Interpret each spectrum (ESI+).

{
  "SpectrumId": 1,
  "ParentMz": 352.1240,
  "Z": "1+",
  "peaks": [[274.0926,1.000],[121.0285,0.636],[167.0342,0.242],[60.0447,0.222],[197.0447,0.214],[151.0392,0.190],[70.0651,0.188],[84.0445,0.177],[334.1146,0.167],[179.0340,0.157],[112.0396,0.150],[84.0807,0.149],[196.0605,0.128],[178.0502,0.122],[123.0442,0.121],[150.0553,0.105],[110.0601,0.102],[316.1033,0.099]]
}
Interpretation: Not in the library, but it fragments like Aceneuramic acid (CC(=O)NC(C(O)CC(=O)C(=O)O)C(O)C(O)C(O)CO) offset by +42.0106 = +C2H2O. Formula C13H21NO10, [M+H]+. Treat the relationship as a lead only. RT 85 s.
Fragment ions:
60.0447 = C2H6NO+
84.0445 = C4H6NO+
110.0601 = C6H8NO+
112.0396 = C5H6NO2+
121.0285 = C7H5O2+
123.0442 = C7H7O2+
150.0553 = C8H8NO2+
151.0392 = C8H7O3+
167.0342 = C8H7O4+
178.0502 = C9H8NO3+
179.0340 = C9H7O4+
274.0926 = C11H16NO7+ loss of C2H6O3
316.1033 = C13H18NO8+ loss of 2 H2O
334.1146 = C13H20NO9+ loss of H2O

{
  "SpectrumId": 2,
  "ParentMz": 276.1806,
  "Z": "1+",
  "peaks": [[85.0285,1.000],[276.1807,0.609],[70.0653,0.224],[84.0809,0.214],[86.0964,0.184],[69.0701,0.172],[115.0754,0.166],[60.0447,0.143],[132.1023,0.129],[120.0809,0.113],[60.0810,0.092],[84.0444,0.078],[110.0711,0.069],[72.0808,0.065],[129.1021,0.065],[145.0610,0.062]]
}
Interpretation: acylcarnitine; CAR 6:0;O; C13H25NO5; [M+H]+. Only the carbons, unsaturation and extra oxygens of the chain are known. RT 63 s.
Fragment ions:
60.0447 = C2H6NO+
60.0810 = C3H10N+
69.0701 = C5H9+
70.0653 = C4H8N+
72.0808 = C4H10N+
84.0444 = C4H6NO+
84.0809 = C5H10N+
85.0285 = C4H5O2+
86.0964 = C5H12N+
115.0754 = C6H11O2+
120.0809 = C8H10N+
132.1023 = C6H14NO2+
276.1807 = precursor

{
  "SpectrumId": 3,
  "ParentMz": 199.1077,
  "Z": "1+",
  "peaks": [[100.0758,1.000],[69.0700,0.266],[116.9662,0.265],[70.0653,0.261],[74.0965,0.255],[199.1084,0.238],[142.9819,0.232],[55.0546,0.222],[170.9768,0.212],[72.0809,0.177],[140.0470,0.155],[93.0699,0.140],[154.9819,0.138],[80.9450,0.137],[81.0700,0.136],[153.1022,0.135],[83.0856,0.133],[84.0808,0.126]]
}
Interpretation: C9H15N2O3+; most likely C9H14N2O3 as [M+H]+. No structure assigned. RT 58 s.
Fragment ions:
55.0546 = C4H7+
69.0700 = C5H9+
70.0653 = C4H8N+
72.0809 = C4H10N+
74.0965 = C4H12N+
81.0700 = C6H9+
83.0856 = C6H11+
84.0808 = C5H10N+
93.0699 = C7H9+
100.0758 = C5H10NO+ loss of C4H5NO2
140.0470 = C7H8O3+•
153.1022 = C8H13N2O+ loss of CH2O2
199.1084 = precursor

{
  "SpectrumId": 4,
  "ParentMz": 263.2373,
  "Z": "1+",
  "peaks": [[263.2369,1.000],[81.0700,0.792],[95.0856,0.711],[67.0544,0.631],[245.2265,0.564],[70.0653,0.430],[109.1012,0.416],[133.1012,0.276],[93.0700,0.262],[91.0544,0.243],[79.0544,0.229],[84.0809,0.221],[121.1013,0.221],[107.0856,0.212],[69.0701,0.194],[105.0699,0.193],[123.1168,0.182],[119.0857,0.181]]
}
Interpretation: [M+H]+, C18H30O, CC(C)(C)c1cc(C(C)(C)C)c(O)c(C(C)(C)C)c1, 2,4,6-Tri-tert-butylphenol [level 2] No standard was run, so an isomer is possible. Belongs to Benzenoids > Benzene and substituted derivatives. RT 70 s.
Fragment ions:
67.0544 = C5H7+
69.0701 = C5H9+
79.0544 = C6H7+
81.0700 = C6H9+
91.0544 = C7H7+
93.0700 = C7H9+
95.0856 = C7H11+
105.0699 = C8H9+
107.0856 = C8H11+
109.1012 = C8H13+
119.0857 = C9H11+
121.1013 = C9H13+
123.1168 = C9H15+
133.1012 = C10H13+
245.2265 = C18H29+ loss of H2O
263.2369 = precursor

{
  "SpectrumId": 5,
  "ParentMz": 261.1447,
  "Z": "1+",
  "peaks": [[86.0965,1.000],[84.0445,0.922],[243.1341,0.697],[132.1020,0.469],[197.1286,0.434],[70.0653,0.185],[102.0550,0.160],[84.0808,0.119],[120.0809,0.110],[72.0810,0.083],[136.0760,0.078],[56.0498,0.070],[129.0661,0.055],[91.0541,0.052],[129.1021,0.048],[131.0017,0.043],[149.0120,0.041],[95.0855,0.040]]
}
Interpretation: C11H21N2O5+; most likely C11H20N2O5 as [M+H]+. No structure assigned. Likely class: Carboxylic acids and derivatives. RT 62 s.
Fragment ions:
56.0498 = C3H6N+
70.0653 = C4H8N+
72.0810 = C4H10N+
84.0445 = C4H6NO+
84.0808 = C5H10N+
86.0965 = C5H12N+
91.0541 = C7H7+
95.0855 = C7H11+
102.0550 = C4H8NO2+
120.0809 = C8H10N+
129.0661 = C5H9N2O2+
129.1021 = C6H13N2O+
132.1020 = C6H14NO2+
136.0760 = C8H10NO+
197.1286 = C10H17N2O2+ loss of CH2O2 + H2O
243.1341 = C11H19N2O4+ loss of H2O
Possible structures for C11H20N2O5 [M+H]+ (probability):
glutamylisoleucine, CCC(C)C(NC(=O)C(N)CCC(=O)O)C(=O)O, p=0.43
Glu-Leu, CC(C)CC(NC(=O)C(N)CCC(=O)O)C(=O)O, p=0.03
gamma-Glu-Ile, CCC(C)C(NC(=O)CCC(N)C(=O)O)C(=O)O, p=0.03
something else, p=0.51

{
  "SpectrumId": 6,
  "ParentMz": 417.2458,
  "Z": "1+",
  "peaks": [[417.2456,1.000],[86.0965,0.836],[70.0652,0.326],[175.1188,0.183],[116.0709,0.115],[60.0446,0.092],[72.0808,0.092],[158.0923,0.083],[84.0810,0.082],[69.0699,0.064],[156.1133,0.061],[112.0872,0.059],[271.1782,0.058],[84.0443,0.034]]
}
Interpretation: C17H33N6O6+; most likely C17H32N6O6 as [M+H]+. No structure assigned. Likely class: Polypeptides. RT 65 s.
Fragment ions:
60.0446 = C2H6NO+
69.0699 = C5H9+
70.0652 = C4H8N+
72.0808 = C4H10N+
84.0443 = C4H6NO+
84.0810 = C5H10N+
86.0965 = C5H12N+
112.0872 = C5H10N3+
116.0709 = C5H10NO2+
156.1133 = C7H14N3O+
158.0923 = C6H12N3O2+
175.1188 = C6H15N4O2+
417.2456 = precursor

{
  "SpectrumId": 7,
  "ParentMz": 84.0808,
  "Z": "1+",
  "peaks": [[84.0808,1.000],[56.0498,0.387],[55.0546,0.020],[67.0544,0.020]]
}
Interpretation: Composition C5H10N+; not identified further. RT 59 s.
Fragment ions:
55.0546 = C4H7+ loss of CH3N
56.0498 = C3H6N+ loss of C2H4
67.0544 = C5H7+ loss of NH3
84.0808 = precursor

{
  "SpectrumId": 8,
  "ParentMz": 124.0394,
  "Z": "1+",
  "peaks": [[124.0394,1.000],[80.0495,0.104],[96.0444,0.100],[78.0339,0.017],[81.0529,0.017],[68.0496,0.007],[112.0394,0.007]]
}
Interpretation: Composition C6H6NO2+; not identified further. RT 74 s.
Fragment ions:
68.0496 = C4H6N+ loss of C2O2
78.0339 = C5H4N+ loss of CH2O2
80.0495 = C5H6N+ loss of CO2
96.0444 = C5H6NO+ loss of CO
124.0394 = precursor

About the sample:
Organism or sample type: Mus musculus
MS platform: Q Exactive
Material: large intestine tissue
Treatment: uninfected control
Method: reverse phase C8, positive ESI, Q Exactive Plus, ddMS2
Health: healthy
Time: 12 days post infection
Setting: 5 cm from anus
Project: Mice GIMap Large-Intestine Positive
MassIVE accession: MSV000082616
